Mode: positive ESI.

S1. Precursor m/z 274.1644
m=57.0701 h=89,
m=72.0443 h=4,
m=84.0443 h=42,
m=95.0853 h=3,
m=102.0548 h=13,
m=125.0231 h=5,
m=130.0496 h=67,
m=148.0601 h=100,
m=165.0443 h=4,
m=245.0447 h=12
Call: Glu-C8:0, C13H23NO5, [M+H]+, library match (level 2). SMILES CCCCCCCC(=O)NC(CCC(=O)O)C(=O)O. Observed at 580 s.
Peak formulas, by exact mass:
57.0701: C4H9+ from *CCCC
84.0443: C4H6NO+
102.0548: C4H8NO2+
130.0496: C5H8NO3+
148.0601: C5H10NO4+ from *NC(CCC(=O)O)C(=O)O

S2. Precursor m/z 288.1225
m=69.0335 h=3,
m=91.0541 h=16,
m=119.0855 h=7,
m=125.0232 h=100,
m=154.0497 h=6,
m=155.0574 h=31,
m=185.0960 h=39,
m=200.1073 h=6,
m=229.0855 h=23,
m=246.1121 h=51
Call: Pyrophen, C16H17NO4, [M+H]+, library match (level 2). SMILES c1(C(Cc2ccccc2)NC(C)=O)cc(OC)cc(=O)o1. Observed at 581 s.
Peak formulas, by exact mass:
91.0541: C7H7+ benzyl/tropylium
125.0232: C6H5O3+ from *c1cc(OC)cc(=O)o1
154.0497: C7H8NO3+
155.0574: C7H9NO3+•
185.0960: C13H13O+
200.1073: C13H14NO+
229.0855: C14H13O3+ from *C(Cc1ccccc1)c1cc(OC)cc(=O)o1
246.1121: C14H16NO3+

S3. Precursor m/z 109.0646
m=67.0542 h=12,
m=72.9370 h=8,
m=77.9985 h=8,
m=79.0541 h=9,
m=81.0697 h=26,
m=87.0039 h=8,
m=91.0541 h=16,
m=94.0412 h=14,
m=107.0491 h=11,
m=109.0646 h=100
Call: [M+H]+ of C7H8O. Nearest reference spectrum Benzyl alcohol, OCc1ccccc1; the fit is partial, so an isomer is as likely. Observed at 587 s.
Peak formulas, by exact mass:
67.0542: C5H7+
79.0541: C6H7+
81.0697: C6H9+
91.0541: C7H7+
94.0412: C6H6O+•
109.0646: C7H9O+ (precursor)

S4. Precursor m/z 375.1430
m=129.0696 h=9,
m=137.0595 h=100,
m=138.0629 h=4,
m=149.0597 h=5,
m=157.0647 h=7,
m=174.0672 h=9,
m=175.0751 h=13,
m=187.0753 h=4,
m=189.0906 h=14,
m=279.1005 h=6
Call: Tentative: Nortrachelogenin (C20H22O7, [M+H]+), COc1cc(CC2COC(=O)C2(O)Cc2ccc(O)c(OC)c2)ccc1O, or a close isomer. Observed at 597 s.
Peak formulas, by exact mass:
129.0696: C10H9+
137.0595: C8H9O2+
149.0597: C9H9O2+
157.0647: C11H9O+
175.0751: C11H11O2+
187.0753: C12H11O2+
189.0906: C12H13O2+
279.1005: C18H15O3+

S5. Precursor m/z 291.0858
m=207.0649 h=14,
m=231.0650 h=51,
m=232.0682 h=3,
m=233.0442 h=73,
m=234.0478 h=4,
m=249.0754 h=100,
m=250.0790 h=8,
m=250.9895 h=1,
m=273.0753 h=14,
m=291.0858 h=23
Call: C15H14O6, seen as [M+H]+. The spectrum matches Fonsecin, COc1cc(O)cc2cc3c(c(O)c12)C(=O)CC(C)(O)O3 (MSI level 2). Observed at 598 s.
Peak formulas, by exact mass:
207.0649: C11H11O4+
231.0650: C13H11O4+
233.0442: C12H9O5+
249.0754: C13H13O5+
273.0753: C15H13O5+
291.0858: C15H15O6+ (precursor)

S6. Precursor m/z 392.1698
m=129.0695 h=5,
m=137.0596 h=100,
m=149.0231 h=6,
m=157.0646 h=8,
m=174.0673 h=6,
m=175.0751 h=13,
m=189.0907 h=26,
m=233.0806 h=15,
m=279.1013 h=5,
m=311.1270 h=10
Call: Level 3: C20H22O7 | [M+NH4]+ | Nortrachelogenin or isomer | COc1cc(CC2COC(=O)C2(O)Cc2ccc(O)c(OC)c2)ccc1O. Observed at 599 s.
Peak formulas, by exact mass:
129.0695: C10H9+
137.0596: C8H9O2+
157.0646: C11H9O+
175.0751: C11H11O2+
189.0907: C12H13O2+
233.0806: C13H13O4+
279.1013: C18H15O3+
311.1270: C19H19O4+

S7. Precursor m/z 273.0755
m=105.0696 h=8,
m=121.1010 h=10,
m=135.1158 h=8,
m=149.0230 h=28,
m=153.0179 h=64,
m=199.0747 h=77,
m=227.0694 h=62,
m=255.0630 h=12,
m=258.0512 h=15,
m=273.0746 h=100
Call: [M+H]+ of C15H12O5. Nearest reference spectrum Pinobanksin, O=C1c2c(O)cc(O)cc2OC(c2ccccc2)C1O; the fit is partial, so an isomer is as likely. The isomer O=C1C(O)c2c(O)cc(O)cc2OC1c1ccccc1 fits about as well. Observed at 612 s.
Peak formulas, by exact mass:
149.0230: C8H5O3+
153.0179: C7H5O4+
199.0747: C13H11O2+
227.0694: C14H11O3+
255.0630: C15H11O4+
273.0746: C15H13O5+ (precursor)

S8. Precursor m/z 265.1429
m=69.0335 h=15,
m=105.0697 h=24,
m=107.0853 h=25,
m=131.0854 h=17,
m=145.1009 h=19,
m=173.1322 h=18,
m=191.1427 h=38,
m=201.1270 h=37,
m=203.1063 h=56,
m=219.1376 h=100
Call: [M+H]+ of C15H20O4. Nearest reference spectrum 3-methylidene-4-[(E)-3-methyl-4-(4-methyl-5-oxooxolan-2-yl)but-2-enyl]oxolan-2-one, C=C1C(=O)OCC1CC=C(C)CC1CC(C)C(=O)O1; the fit is partial, so an isomer is as likely. Observed at 617 s.
Peak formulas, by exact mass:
105.0697: C8H9+
107.0853: C8H11+
131.0854: C10H11+
145.1009: C11H13+
173.1322: C13H17+
191.1427: C13H19O+
201.1270: C14H17O+
219.1376: C14H19O2+

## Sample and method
The study covers: Bacteria, Fungi
MS platform: Q Exactive Plus
Study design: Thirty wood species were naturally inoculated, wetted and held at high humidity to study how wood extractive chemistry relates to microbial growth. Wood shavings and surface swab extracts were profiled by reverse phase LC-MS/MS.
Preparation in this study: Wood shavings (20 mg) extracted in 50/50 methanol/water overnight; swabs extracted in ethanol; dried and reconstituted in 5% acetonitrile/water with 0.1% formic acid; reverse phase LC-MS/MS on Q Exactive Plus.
Extract: ethanol swab extract
Method: reverse phase LC-MS/MS, Q Exactive Plus
Material: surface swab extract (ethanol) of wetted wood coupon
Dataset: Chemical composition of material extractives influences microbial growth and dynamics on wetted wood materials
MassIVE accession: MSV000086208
